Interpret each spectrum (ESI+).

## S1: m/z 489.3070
• 86.097 → 51 C5H12N+,
• 98.060 → 10 C5H8NO+,
• 120.081 → 100 C8H10N+,
• 183.149 → 95 C10H19N2O+,
• 211.144 → 78 C11H19N2O2+,
• 217.134 → 88 C13H17N2O+,
• 245.129 → 60 C14H17N2O2+,
• 245.186 → 9 C12H25N2O3+,
• 263.138 → 6,
• 279.170 → 47 C15H23N2O3+,
• 342.239 → 7 C17H32N3O4+ (C9H9NO lost),
• 358.213 → 21 C20H28N3O3+ (C6H13NO2 lost),
• 376.223 → 59 C20H30N3O4+ (C6H11NO lost),
• 489.307 → 68 C26H41N4O5+ precursor
Result: Ion C26H41N4O5+, likely [M+H]+ of C26H40N4O5; structure open. Class: Polypeptides. Elutes at 5.2 min.

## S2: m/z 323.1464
• 123.042 → 8 C5H8NaO2+,
• 177.088 → 3 C9H14NaO2+ (C6H10O4 lost),
• 193.083 → 5 C9H14NaO3+ (C6H10O3 lost),
• 193.989 → 4,
• 209.078 → 18 C9H14NaO4+ (C6H10O2 lost),
• 224.954 → 3,
• 232.958 → 4,
• 233.752 → 3,
• 234.974 → 6,
• 235.130 → 10 C12H20NaO3+ (C3H4O3 lost),
• 252.985 → 5,
• 265.104 → 14 C12H18NaO5+ (C3H6O lost),
• 303.706 → 2,
• 323.146 → 100 C15H24NaO6+ precursor
Result: Ion C15H24NaO6+, likely [M+Na]+ of C15H24O6; structure open. Elutes at 5.2 min.
Structure candidates for C15H24O6 [M+Na]+, most likely first: 0.06 C=CCOC1C(C2COC(C)(C)O2)OC2OC(C)(C)OC21; 0.06 C=CCC1(O)C(C2COC(C)(C)O2)OC2OC(C)(C)OC21; 0.03 C=CC1(O)C2OC(C)(C)OC2OC1(C)C1COC(C)(C)O1; 0.85 other

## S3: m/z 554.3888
• 86.096 → 65 C5H12N+,
• 169.133 → 41 C9H17N2O+,
• 183.149 → 85 C10H19N2O+,
• 197.128 → 51 C10H17N2O2+,
• 199.180 → 18 C11H23N2O+,
• 211.144 → 100 C11H19N2O2+,
• 227.175 → 12 C12H23N2O2+,
• 245.187 → 13 C12H25N2O3+,
• 310.213 → 41 C16H28N3O3+,
• 324.228 → 39 C17H30N3O3+,
• 395.302 → 16 C21H39N4O3+ (C7H13NO3 lost),
• 423.300 → 20 C27H39N2O2+ (CH13N3O4 lost),
• 455.321 → 11 C23H43N4O5+ (C5H9NO lost),
• 554.390 → 40 C28H52N5O6+ precursor
Result: Ion C28H52N5O6+, likely [M+H]+ of C28H51N5O6; structure open. Class: Polypeptides. Elutes at 5.3 min.

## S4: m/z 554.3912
• 86.096 → 58 C5H12N+,
• 169.134 → 35 C9H17N2O+,
• 183.149 → 97 C10H19N2O+,
• 185.165 → 10 C10H21N2O+,
• 197.128 → 43 C10H17N2O2+,
• 199.180 → 13 C11H23N2O+,
• 211.144 → 100 C11H19N2O2+,
• 227.175 → 9 C12H23N2O2+,
• 245.186 → 9 C12H25N2O3+,
• 310.212 → 51 C16H28N3O3+,
• 324.228 → 32 C17H30N3O3+,
• 395.301 → 15 C21H39N4O3+ (C7H13NO3 lost),
• 423.296 → 27 C22H39N4O4+ (C6H13NO2 lost),
• 554.390 → 42 C28H52N5O6+ precursor
Result: Ion C28H52N5O6+, likely [M+H]+ of C28H51N5O6; structure open. Class: Polypeptides. Elutes at 5.3 min.

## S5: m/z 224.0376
• 86.990 → 4 C3H3OS+ (C7H7NO2 lost),
• 105.001 → 5 C3H5O2S+ (C7H5NO lost),
• 120.044 → 73 C7H6NO+ (C3H4O2S lost),
• 178.032 → 45 C9H8NOS+ (CH2O2 lost),
• 224.038 → 100 C10H10NO3S+ precursor
Result: Dihydroaeruginoic acid, O=C(O)C1CSC(c2ccccc2O)=N1; C10H9NO3S, [M+H]+. No standard was run. Class: Carboxylic acids and derivatives. Elutes at 5.3 min.
Structure candidates for C10H9NO3S [M+H]+, most likely first: 0.93 Dihydroaeruginoic acid, O=C(O)C1CSC(c2ccccc2O)=N1; 0.07 other

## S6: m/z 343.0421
• 120.045 → 4,
• 176.016 → 6 C9H6NOS+ (C4H9NO4S lost),
• 178.032 → 5 C9H8NOS+ (C4H7NO4S lost),
• 205.994 → 8 C6H8NO3S2+ (C7H7NO2 lost),
• 219.988 → 8 C10H6NOS2+ (C3H9NO4 lost),
• 222.022 → 100 C10H8NO3S+ (C3H7NO2S lost),
• 261.015 → 12 C12H9N2OS2+ (CH6O4 lost),
• 279.026 → 13 C12H11N2O2S2+ (CH2O2 + H2O lost),
• 307.021 → 26 C13H11N2O3S2+ (2 H2O lost),
• 325.031 → 20 C13H13N2O4S2+ (H2O lost)
Result: Ion C13H15N2O5S2+, likely [M+H]+ of C13H14N2O5S2; structure open. Class: Carboxylic acids and derivatives. Elutes at 5.4 min.

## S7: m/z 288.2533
• 85.101 → 9 C6H13+,
• 88.076 → 2 C4H10NO+,
• 90.976 → 1,
• 95.086 → 2 C7H11+ (C9H23NO3 lost),
• 106.086 → 3 C4H12NO2+ (C12H22O lost),
• 113.060 → 1 C6H9O2+ (C10H25NO lost),
• 113.096 → 13 C7H13O+ (C9H21NO2 lost),
• 183.174 → 8 C12H23O+ (C4H11NO2 lost),
• 226.217 → 1 C14H28NO+ (C2H6O2 lost),
• 270.243 → 10 C16H32NO2+ (H2O lost),
• 288.253 → 100 C16H34NO3+ precursor
Result: Ion formula C16H34NO3+; adduct and structure open. Elutes at 5.5 min.

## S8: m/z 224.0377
• 86.990 → 4 C3H3OS+ (C7H7NO2 lost),
• 105.001 → 4 C3H5O2S+ (C7H5NO lost),
• 113.964 → 2,
• 120.044 → 70 C7H6NO+ (C3H4O2S lost),
• 178.032 → 41 C9H8NOS+ (CH2O2 lost),
• 206.027 → 3,
• 224.038 → 100 C10H10NO3S+ precursor
Result: Dihydroaeruginoic acid, O=C(O)C1CSC(c2ccccc2O)=N1; C10H9NO3S, [M+H]+. No standard was run. Class: Carboxylic acids and derivatives. Elutes at 5.5 min.
Structure candidates for C10H9NO3S [M+H]+, most likely first: 0.93 Dihydroaeruginoic acid, O=C(O)C1CSC(c2ccccc2O)=N1; 0.07 other

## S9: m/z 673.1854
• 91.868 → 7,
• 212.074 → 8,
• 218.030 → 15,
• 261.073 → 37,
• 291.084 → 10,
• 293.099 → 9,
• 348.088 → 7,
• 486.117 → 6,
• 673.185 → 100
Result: No confident match or formula. Elutes at 5.5 min.

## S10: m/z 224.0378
• 86.990 → 4 C3H3OS+ (C7H7NO2 lost),
• 105.001 → 4 C3H5O2S+ (C7H5NO lost),
• 113.964 → 3,
• 120.044 → 63 C7H6NO+ (C3H4O2S lost),
• 141.959 → 3,
• 159.969 → 3,
• 178.032 → 41 C9H8NOS+ (CH2O2 lost),
• 206.027 → 6,
• 224.038 → 100 C10H10NO3S+ precursor
Result: Dihydroaeruginoic acid, C10H9NO3S, [M+H]+, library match (level 2). SMILES O=C(O)C1CSC(c2ccccc2O)=N1 Stereochemistry is not determined. Class: Organic acids and derivatives / Carboxylic acids and derivatives. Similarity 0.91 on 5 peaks. Elutes at 5.6 min.

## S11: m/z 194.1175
• 107.049 → 3 C7H7O+ (C4H9NO lost),
• 120.045 → 5 C7H6NO+ (C4H10O lost),
• 135.044 → 50 C8H7O2+ (C3H9N lost),
• 166.032 → 3,
• 194.118 → 100 C11H16NO2+ precursor
Result: Ion formula C11H16NO2+; adduct and structure open. Elutes at 5.6 min.
Structure candidates for C11H16NO2 [M]+, most likely first: 0.30 (4-carboxyphenyl)methyl-trimethylazanium, C[N+](C)(C)Cc1ccc(C(=O)O)cc1; 0.70 other

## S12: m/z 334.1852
• 95.086 → 18 C7H11+,
• 97.065 → 100 C6H9O+,
• 99.044 → 28 C5H7O2+,
• 101.060 → 39 C5H9O2+,
• 109.065 → 24 C7H9O+,
• 109.102 → 12 C8H13+,
• 111.044 → 13 C6H7O2+,
• 111.081 → 25 C7H11O+,
• 113.060 → 70 C6H9O2+,
• 115.075 → 29 C6H11O2+,
• 123.080 → 18 C8H11O+,
• 131.070 → 19 C6H11O3+,
• 149.060 → 21 C9H9O2+ (C6H19NO5 lost),
• 169.086 → 30 C9H13O3+ (C6H15NO4 lost)
Result: Ion C15H28NO7+, likely [M+NH4]+ of C15H24O7; structure open. Elutes at 5.6 min.

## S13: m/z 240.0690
• 103.021 → 9 C4H7OS+ (C7H7NO2 lost),
• 120.044 → 11 C7H6NO+ (C4H8O2S lost),
• 178.032 → 8 C9H8NOS+ (C2H6O2 lost),
• 190.032 → 100 C10H8NOS+ (CH6O2 lost),
• 208.043 → 29 C10H10NO2S+ (CH4O lost),
• 222.058 → 16 C11H12NO2S+ (H2O lost),
• 240.069 → 19 C11H14NO3S+ precursor
Result: Ion C11H14NO3S+, likely [M+H]+ of C11H13NO3S; structure open. Elutes at 5.6 min.
Structure candidates for C11H13NO3S [M+H]+, most likely first: 0.09 COC(O)C1CSC(c2ccccc2O)=N1 (in silico); 0.04 COCC1(O)CSC(c2ccccc2O)=N1 (in silico); 0.03 COC1(CO)CSC(c2ccccc2O)=N1 (in silico); 0.03 COC1SC(c2ccccc2O)=NC1CO (in silico); 0.81 other

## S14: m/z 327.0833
• 86.060 → 8 C4H8NO+,
• 103.021 → 37 C4H7OS+,
• 112.021 → 11 C5H6NS+,
• 142.032 → 11 C6H8NOS+ (C8H11NO2S lost),
• 158.009 → 22 C6H8NS2+ (C8H11NO3 lost),
• 173.071 → 7 C10H9N2O+ (C4H10O2S2 lost),
• 178.032 → 7 C9H8NOS+ (C5H11NO2S lost),
• 180.048 → 15 C9H10NOS+ (C5H9NO2S lost),
• 190.032 → 100 C10H8NOS+ (C4H11NO2S lost),
• 263.085 → 8 C13H15N2O2S+ (CH4OS lost),
• 277.047 → 11 C13H13N2OS2+ (CH6O2 lost),
• 295.057 → 89 C13H15N2O2S2+ (CH4O lost),
• 309.073 → 40 C14H17N2O2S2+ (H2O lost),
• 327.083 → 15 C14H19N2O3S2+ precursor
Result: Ion C14H19N2O3S2+, likely [M+H]+ of C14H18N2O3S2; structure open. Elutes at 5.7 min.
Structure candidates for C14H18N2O3S2 [M+H]+, most likely first: 0.20 COC(O)C1CSC(C2CSC(c3ccccc3O)=N2)N1 (in silico); 0.80 other

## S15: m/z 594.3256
• 86.096 → 16 C5H12N+,
• 130.065 → 8 C9H8N+,
• 132.081 → 10 C9H10N+,
• 136.076 → 41 C8H10NO+,
• 144.081 → 13 C10H10N+,
• 159.092 → 100 C10H11N2+,
• 184.940 → 6,
• 233.270 → 6,
• 245.913 → 6,
• 249.160 → 21 C14H21N2O2+,
• 277.155 → 11 C15H21N2O3+,
• 301.154 → 67,
• 318.181 → 31 C17H24N3O3+
Result: Ion formula C32H44N5O6+; adduct and structure open. Class: Polypeptides. Elutes at 5.7 min.

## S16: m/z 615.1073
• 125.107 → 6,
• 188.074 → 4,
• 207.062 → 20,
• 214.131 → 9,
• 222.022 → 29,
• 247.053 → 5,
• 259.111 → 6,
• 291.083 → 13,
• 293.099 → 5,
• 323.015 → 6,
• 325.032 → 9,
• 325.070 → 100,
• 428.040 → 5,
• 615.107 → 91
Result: No annotation. Elutes at 5.7 min.

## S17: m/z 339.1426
• 105.965 → 6,
• 121.062 → 20 C6H10NaO+,
• 123.042 → 22 C5H8NaO2+,
• 125.020 → 6 C4H6NaO3+,
• 137.057 → 43 C6H10NaO2+,
• 163.074 → 6 C8H12NaO2+ (C7H12O5 lost),
• 165.051 → 6 C7H10NaO3+ (C8H14O4 lost),
• 179.068 → 7 C8H12NaO3+ (C7H12O4 lost),
• 209.078 → 100 C9H14NaO4+ (C6H10O3 lost),
• 265.105 → 14 C12H18NaO5+ (C3H6O2 lost),
• 279.268 → 5,
• 281.136 → 6 C13H22NaO5+ (C2H2O2 lost),
• 328.387 → 6,
• 339.141 → 35 C15H24NaO7+ precursor
Result: Ion C15H24NaO7+, likely [M+Na]+ of C15H24O7; structure open. Elutes at 5.7 min.

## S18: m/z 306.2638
• 83.086 → 8 C6H11+,
• 86.060 → 2,
• 97.101 → 9 C7H13+,
• 111.117 → 4 C8H15+ (C8H21NO4 lost),
• 113.060 → 3 C6H9O2+ (C10H27NO2 lost),
• 122.081 → 58 C4H12NO3+ (C12H24O lost),
• 183.174 → 4,
• 258.243 → 13 C15H32NO2+ (CH4O2 lost),
• 288.254 → 2,
• 306.264 → 100 C16H36NO4+ precursor
Result: Ion formula C16H36NO4+; adduct and structure open. Elutes at 5.8 min.

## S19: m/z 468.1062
• 97.028 → 4 C5H5O2+,
• 140.068 → 5,
• 142.032 → 9 C6H8NOS+,
• 190.032 → 75 C10H8NOS+,
• 224.020 → 16 C10H10NOS2+,
• 295.028 → 7 C14H15OS3+ (C6H11N3O3 lost),
• 295.058 → 100 C13H15N2O2S2+ (C7H11NO2S lost),
• 357.134 → 4,
• 365.098 → 27 C17H21N2O3S2+ (C3H5NOS lost),
• 468.109 → 35 C20H26N3O4S3+ precursor
Result: Ion C20H26N3O4S3+, likely [M+H]+ of C20H25N3O4S3; structure open. Class: Carboxylic acids and derivatives. Elutes at 5.8 min.
Structure candidates for C20H25N3O4S3 [M+H]+, most likely first: 0.13 CC(C)(C1=NC(C(=O)O)CS1)C(O)C1CSC(C2CSC(c3ccccc3O)=N2)N1 (in silico); 0.06 CC(C1=NC(C)(C(=O)O)CS1)C(O)C1CSC(C2CSC(c3ccccc3O)=N2)N1 (in silico); 0.04 COC(=O)C1(C)CSC(CC(O)C2CSC(C3CSC(c4ccccc4O)=N3)N2)=N1 (in silico); 0.77 other

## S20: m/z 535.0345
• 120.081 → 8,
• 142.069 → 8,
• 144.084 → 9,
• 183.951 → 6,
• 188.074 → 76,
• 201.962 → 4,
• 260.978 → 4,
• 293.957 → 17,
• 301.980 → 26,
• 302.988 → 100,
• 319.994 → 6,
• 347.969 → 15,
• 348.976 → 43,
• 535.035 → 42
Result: Unassigned. Elutes at 5.8 min.

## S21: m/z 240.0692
• 103.021 → 7 C4H7OS+ (C7H7NO2 lost),
• 120.044 → 7 C7H6NO+ (C4H8O2S lost),
• 178.032 → 6 C9H8NOS+ (C2H6O2 lost),
• 190.032 → 100 C10H8NOS+ (CH6O2 lost),
• 208.043 → 23 C10H10NO2S+ (CH4O lost),
• 222.058 → 17 C11H12NO2S+ (H2O lost),
• 240.069 → 16 C11H14NO3S+ precursor
Result: Ion C11H14NO3S+, likely [M+H]+ of C11H13NO3S; structure open. Elutes at 5.8 min.
Structure candidates for C11H13NO3S [M+H]+, most likely first: 0.09 COC(O)C1CSC(c2ccccc2O)=N1 (in silico); 0.04 COCC1(O)CSC(c2ccccc2O)=N1 (in silico); 0.03 COC1(CO)CSC(c2ccccc2O)=N1 (in silico); 0.03 COC1SC(c2ccccc2O)=NC1CO (in silico); 0.81 other

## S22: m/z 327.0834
• 86.060 → 11 C4H8NO+,
• 103.021 → 52 C4H7OS+,
• 112.021 → 14 C5H6NS+,
• 123.042 → 12,
• 137.057 → 11,
• 158.009 → 30 C6H8NS2+ (C8H11NO3 lost),
• 178.032 → 12 C9H8NOS+ (C5H11NO2S lost),
• 180.048 → 20 C9H10NOS+ (C5H9NO2S lost),
• 190.032 → 100 C10H8NOS+ (C4H11NO2S lost),
• 263.085 → 14 C13H15N2O2S+ (CH4OS lost),
• 277.046 → 15 C13H13N2OS2+ (CH6O2 lost),
• 295.057 → 94 C13H15N2O2S2+ (CH4O lost),
• 309.073 → 65 C14H17N2O2S2+ (H2O lost),
• 327.084 → 10 C14H19N2O3S2+ precursor
Result: Ion C14H19N2O3S2+, likely [M+H]+ of C14H18N2O3S2; structure open. Elutes at 5.8 min.
Structure candidates for C14H18N2O3S2 [M+H]+, most likely first: 0.20 COC(O)C1CSC(C2CSC(c3ccccc3O)=N2)N1 (in silico); 0.80 other

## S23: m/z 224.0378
• 86.990 → 4 C3H3OS+ (C7H7NO2 lost),
• 105.001 → 4 C3H5O2S+ (C7H5NO lost),
• 113.964 → 9 C3NO2S+ (C7H10O lost),
• 119.049 → 2,
• 120.044 → 71 C7H6NO+ (C3H4O2S lost),
• 131.974 → 3,
• 141.959 → 11 C4NO3S+ (C6H10 lost),
• 155.975 → 3,
• 159.969 → 11,
• 177.956 → 2,
• 178.032 → 46 C9H8NOS+ (CH2O2 lost),
• 200.972 → 2,
• 206.027 → 44 C10H8NO2S+ (H2O lost),
• 224.038 → 100 C10H10NO3S+ precursor
Result: Ion formula C10H10NO3S+; adduct and structure open. Elutes at 5.9 min.

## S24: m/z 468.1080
• 142.032 → 7 C6H8NOS+,
• 190.032 → 58 C10H8NOS+,
• 212.074 → 4,
• 224.020 → 9 C10H10NOS2+,
• 261.072 → 6,
• 295.057 → 100 C13H15N2O2S2+ (C7H11NO2S lost),
• 365.099 → 27 C17H21N2O3S2+ (C3H5NOS lost),
• 468.108 → 33 C20H26N3O4S3+ precursor
Result: Ion C20H26N3O4S3+, likely [M+H]+ of C20H25N3O4S3; structure open. Class: Carboxylic acids and derivatives. Elutes at 5.9 min.
Structure candidates for C20H25N3O4S3 [M+H]+, most likely first: 0.13 CC(C)(C1=NC(C(=O)O)CS1)C(O)C1CSC(C2CSC(c3ccccc3O)=N2)N1 (in silico); 0.06 CC(C1=NC(C)(C(=O)O)CS1)C(O)C1CSC(C2CSC(c3ccccc3O)=N2)N1 (in silico); 0.04 COC(=O)C1(C)CSC(CC(O)C2CSC(C3CSC(c4ccccc4O)=N3)N2)=N1 (in silico); 0.77 other

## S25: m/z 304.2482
• 109.101 → 5 C8H13+ (C8H21NO4 lost),
• 127.112 → 10 C8H15O+ (C8H19NO3 lost),
• 183.174 → 100 C12H23O+ (C4H11NO3 lost),
• 304.248 → 23 C16H34NO4+ precursor
Result: Best ion formula, uncertain: C16H34NO4+. Elutes at 5.9 min.

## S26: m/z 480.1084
• 112.112 → 13 C7H14N+,
• 144.084 → 13 C7H14NS+,
• 178.032 → 44 C9H8NOS+,
• 188.074 → 12 C8H14NO2S+,
• 190.032 → 100 C10H8NOS+,
• 214.071 → 10 C10H16NS2+,
• 222.004 → 12 C10H8NOS2+,
• 230.066 → 19 C10H16NOS2+,
• 261.068 → 11,
• 274.058 → 21,
• 293.041 → 46 C13H13N2O2S2+ (C8H13NO2S lost),
• 365.098 → 28 C17H21N2O3S2+ (C4H5NOS lost),
• 379.061 → 8 C17H19N2O2S3+ (C4H7NO2 lost),
• 480.108 → 53 C21H26N3O4S3+ precursor
Result: Ion C21H26N3O4S3+, likely [M+H]+ of C21H25N3O4S3; structure open. Elutes at 6.0 min.

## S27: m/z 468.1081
• 142.032 → 9 C6H8NOS+,
• 173.071 → 3,
• 190.032 → 49 C10H8NOS+,
• 224.020 → 6 C10H10NOS2+,
• 261.071 → 4,
• 295.057 → 100 C13H15N2O2S2+ (C7H11NO2S lost),
• 365.098 → 13 C17H21N2O3S2+ (C3H5NOS lost),
• 468.108 → 21 C20H26N3O4S3+ precursor
Result: Ion C20H26N3O4S3+, likely [M+H]+ of C20H25N3O4S3; structure open. Class: Carboxylic acids and derivatives. Elutes at 6.0 min.
Structure candidates for C20H25N3O4S3 [M+H]+, most likely first: 0.13 CC(C)(C1=NC(C(=O)O)CS1)C(O)C1CSC(C2CSC(c3ccccc3O)=N2)N1 (in silico); 0.06 CC(C1=NC(C)(C(=O)O)CS1)C(O)C1CSC(C2CSC(c3ccccc3O)=N2)N1 (in silico); 0.04 COC(=O)C1(C)CSC(CC(O)C2CSC(C3CSC(c4ccccc4O)=N3)N2)=N1 (in silico); 0.77 other

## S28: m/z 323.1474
• 90.055 → 5,
• 123.042 → 10 C5H8NaO2+,
• 137.058 → 3 C6H10NaO2+ (C9H14O4 lost),
• 148.089 → 4 C10H12O+•,
• 177.088 → 5 C9H14NaO2+ (C6H10O4 lost),
• 179.069 → 4 C8H12NaO3+ (C7H12O3 lost),
• 193.084 → 4 C9H14NaO3+ (C6H10O3 lost),
• 209.079 → 6 C9H14NaO4+ (C6H10O2 lost),
• 234.170 → 6,
• 235.131 → 12 C12H20NaO3+ (C3H4O3 lost),
• 237.111 → 4 C11H18NaO4+ (C4H6O2 lost),
• 265.105 → 26 C12H18NaO5+ (C3H6O lost),
• 265.177 → 8,
• 323.147 → 100 C15H24NaO6+ precursor
Result: Ion C15H24NaO6+, likely [M+Na]+ of C15H24O6; structure open. Elutes at 6.1 min.
Structure candidates for C15H24O6 [M+Na]+, most likely first: 0.06 C=CCOC1C(C2COC(C)(C)O2)OC2OC(C)(C)OC21; 0.06 C=CCC1(O)C(C2COC(C)(C)O2)OC2OC(C)(C)OC21; 0.03 C=CC1(O)C2OC(C)(C)OC2OC1(C)C1COC(C)(C)O1; 0.85 other

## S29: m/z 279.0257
• 203.027 → 100 C10H7N2OS+ (C2H4OS lost),
• 234.004 → 6 C11H8NOS2+ (CH3NO lost),
• 251.031 → 7 C11H11N2OS2+ (CO lost),
• 261.999 → 15 C12H8NO2S2+ (NH3 lost),
• 279.026 → 55 C12H11N2O2S2+ precursor
Result: Ion C12H11N2O2S2+, likely [M+H]+ of C12H10N2O2S2; structure open. Elutes at 6.1 min.
Structure candidates for C12H10N2O2S2 [M+H]+, most likely first: 0.15 Oc1ccccc1-c1nc(C2=NC(O)CS2)cs1 (in silico); 0.85 other

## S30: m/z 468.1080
• 138.037 → 13 C7H8NS+,
• 142.032 → 10 C6H8NOS+,
• 166.069 → 5 C9H12NS+,
• 178.032 → 7 C9H8NOS+,
• 180.048 → 4 C9H10NOS+,
• 190.032 → 57 C10H8NOS+,
• 224.020 → 5 C10H10NOS2+,
• 271.057 → 10,
• 295.057 → 100 C13H15N2O2S2+ (C7H11NO2S lost),
• 315.062 → 6 C16H15N2OS2+ (C4H11NO3S lost),
• 317.079 → 4,
• 406.105 → 4,
• 450.097 → 21 C20H24N3O3S3+ (H2O lost),
• 468.107 → 9 C20H26N3O4S3+ precursor
Result: Ion C20H26N3O4S3+, likely [M+H]+ of C20H25N3O4S3; structure open. Elutes at 6.1 min.

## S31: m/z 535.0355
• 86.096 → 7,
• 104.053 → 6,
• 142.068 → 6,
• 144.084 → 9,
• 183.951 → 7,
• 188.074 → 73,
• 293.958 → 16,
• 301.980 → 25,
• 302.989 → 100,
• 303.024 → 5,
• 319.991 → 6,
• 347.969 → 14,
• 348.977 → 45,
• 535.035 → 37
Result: Unknown. Elutes at 6.2 min.

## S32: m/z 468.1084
• 138.037 → 15 C7H8NS+,
• 142.032 → 7 C6H8NOS+,
• 166.068 → 7 C9H12NS+,
• 178.032 → 9 C9H8NOS+,
• 180.048 → 7 C9H10NOS+,
• 190.032 → 53 C10H8NOS+,
• 207.058 → 6 C10H11N2OS+,
• 210.058 → 8 C10H12NO2S+,
• 224.019 → 6 C10H10NOS2+,
• 261.072 → 6 C10H17N2O2S2+,
• 271.057 → 18,
• 295.057 → 100 C13H15N2O2S2+ (C7H11NO2S lost),
• 450.098 → 31 C20H24N3O3S3+ (H2O lost),
• 468.109 → 13 C20H26N3O4S3+ precursor
Result: Ion C20H26N3O4S3+, likely [M+H]+ of C20H25N3O4S3; structure open. Class: Carboxylic acids and derivatives. Elutes at 6.2 min.

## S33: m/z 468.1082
• 138.037 → 4 C7H8NS+,
• 142.032 → 9 C6H8NOS+,
• 173.071 → 4,
• 178.032 → 5 C9H8NOS+,
• 180.048 → 4 C9H10NOS+,
• 190.032 → 42 C10H8NOS+,
• 207.059 → 3,
• 224.020 → 5 C10H10NOS2+,
• 271.057 → 4,
• 295.057 → 100 C13H15N2O2S2+ (C7H11NO2S lost),
• 365.100 → 5 C17H21N2O3S2+ (C3H5NOS lost),
• 450.097 → 10 C20H24N3O3S3+ (H2O lost),
• 468.108 → 16 C20H26N3O4S3+ precursor
Result: Ion C20H26N3O4S3+, likely [M+H]+ of C20H25N3O4S3; structure open. Class: Carboxylic acids and derivatives. Elutes at 6.3 min.
Structure candidates for C20H25N3O4S3 [M+H]+, most likely first: 0.13 CC(C)(C1=NC(C(=O)O)CS1)C(O)C1CSC(C2CSC(c3ccccc3O)=N2)N1 (in silico); 0.06 CC(C1=NC(C)(C(=O)O)CS1)C(O)C1CSC(C2CSC(c3ccccc3O)=N2)N1 (in silico); 0.04 COC(=O)C1(C)CSC(CC(O)C2CSC(C3CSC(c4ccccc4O)=N3)N2)=N1 (in silico); 0.77 other

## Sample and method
Organism: Escherichia coli
Mass spectrometer: Q Exactive
Preparation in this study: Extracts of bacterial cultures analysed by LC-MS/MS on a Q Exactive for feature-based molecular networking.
Run details: strain: Nissle
Title: LC-MS viewer Example Data E. coli Nissel
